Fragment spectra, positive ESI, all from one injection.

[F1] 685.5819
344.296   416,
343.295   1257,
241.234   1633,
240.233   9999 C15H30NO+
Call: Composition C38H77N4O6+; not identified further. RT = 355 s.
Possible structures for C19H38N2O3 [2M+H]+ (probability): Lauramidopropyl betaine, CCCCCCCCCCCC(=O)NCCC[N+](C)(C)CC(=O)[O-] (0.30); not listed (0.70)

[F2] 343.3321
326.306   1383 C20H40NO2+,
283.282   1669,
282.279   9999 C18H36NO+,
256.237   1328,
255.233   7240 C16H31O2+
Call: C20H43N2O2+; most likely C20H42N2O2 as [M+H]+. No structure assigned. RT = 426 s.
Possible structures for C20H42N2O2 [M+H]+ (probability): CCCCCCCCCCCCCCCC(=O)N(CCN)CCO (in silico) (0.13); N-[2-(2-hydroxyethylamino)ethyl]hexadecanamide, CCCCCCCCCCCCCCCC(=O)NCCNCCO (0.05); not listed (0.82)

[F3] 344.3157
326.300   590,
309.298   1719,
308.294   9999 C20H38NO+,
306.279   2541,
291.288   755,
290.283   2290 C20H36N+,
288.267   3186,
279.284   857,
278.285   3842 C19H36N+,
277.272   716,
276.268   1234 C19H34N+,
122.099   552,
95.088   697,
94.065   823 C6H8N+
Call: C20H42NO3+; most likely C20H41NO3 as [M+H]+. No structure assigned. RT = 408 s

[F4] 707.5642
707.558   435 precursor,
367.282   371,
366.279   1864,
365.276   9999,
362.262   210,
308.275   488,
307.272   1824,
299.304   224,
262.214   1266,
240.231   653 C15H30NO+,
126.052   853
Call: Composition C38H76N4NaO6+; not identified further. RT = 355 s

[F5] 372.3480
372.348   643 precursor,
355.343   608,
354.336   1315 C22H44NO2+,
312.317   290,
311.313   2065,
310.310   9999 C20H40NO+,
309.278   292,
284.267   702,
283.262   3879 C18H35O2+
Call: C22H46NO3+; most likely C22H45NO3 as [M+H]+. No structure assigned. RT = 466 s.
Possible structures for C22H46NO3 [M]+ (probability): 2-hexadecanoyloxyethyl-(2-hydroxyethyl)-dimethylazanium, CCCCCCCCCCCCCCCC(=O)OCC[N+](C)(C)CCO (0.11); not listed (0.89)

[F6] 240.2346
240.232   9999 precursor,
184.174   440,
183.174   2578 C12H23O+,
109.100   937 C8H13+,
95.084   464 C7H11+
Call: Composition C15H30NO+; not identified further. RT = 354 s

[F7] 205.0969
188.071   1766 C11H10NO2+,
170.060   2800 C11H8NO+,
160.074   556,
159.094   1398,
147.062   1006,
146.061   9999 C9H8NO+,
145.082   930,
144.081   4379 C10H10N+,
143.073   5620,
142.065   1803 C10H8N+,
133.086   699,
132.082   2479 C9H10N+ (*Cc1c[nH]c2ccccc12),
131.069   828,
130.066   2905 C9H8N+ indolylmethyl (quinolinium),
128.053   547,
119.068   832,
118.065   9945 C8H8N+ (*c1c[nH]c2ccccc12),
117.061   2541,
116.059   1046,
115.054   2065 C9H7+,
103.057   516
Call: [M+H]+ of Tryptophan (C11H12N2O2); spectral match. NC(Cc1c[nH]c2ccccc12)C(=O)O. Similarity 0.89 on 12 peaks. RT = 60 s

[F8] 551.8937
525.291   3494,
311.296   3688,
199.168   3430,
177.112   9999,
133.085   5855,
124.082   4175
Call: No annotation. RT = 650 s

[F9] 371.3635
371.365   321 precursor,
355.339   250,
354.336   1095 C22H44NO2+,
313.273   431,
312.317   345,
311.315   1651,
310.311   8554 C20H40NO+,
285.270   270,
284.268   2001,
283.264   9999 C18H35O2+
Call: C22H47N2O2+; most likely C22H46N2O2 as [M+H]+. No structure assigned. RT = 466 s.
Possible structures for C22H46N2O2 [M+H]+ (probability): N-[2-(2-hydroxyethylamino)ethyl]octadecanamide, CCCCCCCCCCCCCCCCCC(=O)NCCNCCO (0.30); N-(2-aminoethyl)-N-(2-hydroxyethyl)octadecanamide, CCCCCCCCCCCCCCCCCC(=O)N(CCN)CCO (0.03); not listed (0.67)

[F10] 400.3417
400.341   1012 precursor,
283.255   288,
282.251   1927,
281.248   9999 C18H33O2+
Call: C23H46NO4+; most likely C23H46NO4 as [M]+. No structure assigned. RT = 431 s.
Possible structures for C23H46NO4 [M]+ (probability): CCCCCCC=CCCCCCCCC(=O)OCC[N+](C)(CCO)CCO (0.25); 2-[(3S)-3-acetyloxyhexadecanoyl]oxyethyl-trimethylazanium, CCCCCCCCCCCCCC(CC(=O)OCC[N+](C)(C)C)OC(C)=O (0.09); not listed (0.66)

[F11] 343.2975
242.238   220,
241.236   2903,
240.740   396,
240.235   9999 C15H30NO+,
183.174   1357 C12H23O+,
109.101   319,
95.086   253
Call: Composition C19H39N2O3+; not identified further. Likely class: Carboxylic acids and derivatives. RT = 354 s

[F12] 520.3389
520.340   2041 precursor,
502.324   756 C26H49NO6P+,
258.111   485,
185.075   1265,
184.074   9999,
166.065   355,
125.000   1273 C2H6O4P+,
104.107   2763 C5H14NO+
Call: Level 3: LPC 18:2 | C26H50NO7P | [M+H]+. RT = 437 s

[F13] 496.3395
496.339   1087 precursor,
478.327   592 C24H49NO6P+,
313.276   381,
258.114   305,
236.151   706,
185.078   594,
184.074   9999,
166.062   210,
125.001   1086 C2H6O4P+,
104.107   1750 C5H14NO+
Call: lysophosphatidylcholine; LPC 16:0; C24H50NO7P; [M+H]+. RT = 454 s

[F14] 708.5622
311.291   745 C20H39O2+,
309.290   545,
255.231   871 C16H31O2+,
228.204   1678,
227.201   9999 C14H27O2+
Call: C38H78NO10+; most likely C38H74O10 as [M+NH4]+. No structure assigned. RT = 720 s.
Possible structures for C38H74O10 [M+NH4]+ (probability): CCCCCCCCCCCC(=O)OCCOCCOCCOCCOCCOCCOCCOC(=O)CCCCCCCCCCC (0.48); not listed (0.52)

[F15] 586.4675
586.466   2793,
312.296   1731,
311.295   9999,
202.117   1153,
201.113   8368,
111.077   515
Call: Not annotated. RT = 520 s

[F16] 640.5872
640.588   2685 precursor,
637.534   301,
312.298   281,
311.295   993 C20H39O2+,
308.295   230,
285.272   225,
284.267   2739,
283.264   9999 C18H35O2+,
256.235   222,
255.233   1180 C16H31O2+
Call: Ion formula probably C39H78NO5+. RT = 709 s

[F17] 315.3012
298.273   1352 C18H36NO2+,
255.252   1999,
254.248   9999 C16H32NO+,
227.198   546 C14H27O2+
Call: C18H39N2O2+; most likely C18H38N2O2 as [M+H]+. No structure assigned. RT = 385 s.
Possible structures for C18H38N2O2 [M+H]+ (probability): N-[2-(2-hydroxyethylamino)ethyl]tetradecanamide, CCCCCCCCCCCCCC(=O)NCCNCCO (0.30); N-(2-aminoethyl)-N-(2-hydroxyethyl)tetradecanamide, CCCCCCCCCCCCCC(=O)N(CCN)CCO (0.07); not listed (0.63)

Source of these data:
Source given for the study: Homo sapiens
Instrument: maXis
Material: child mattress dust
Health: no asthma
Study: Mattress Dust
Keywords: asthma
MassIVE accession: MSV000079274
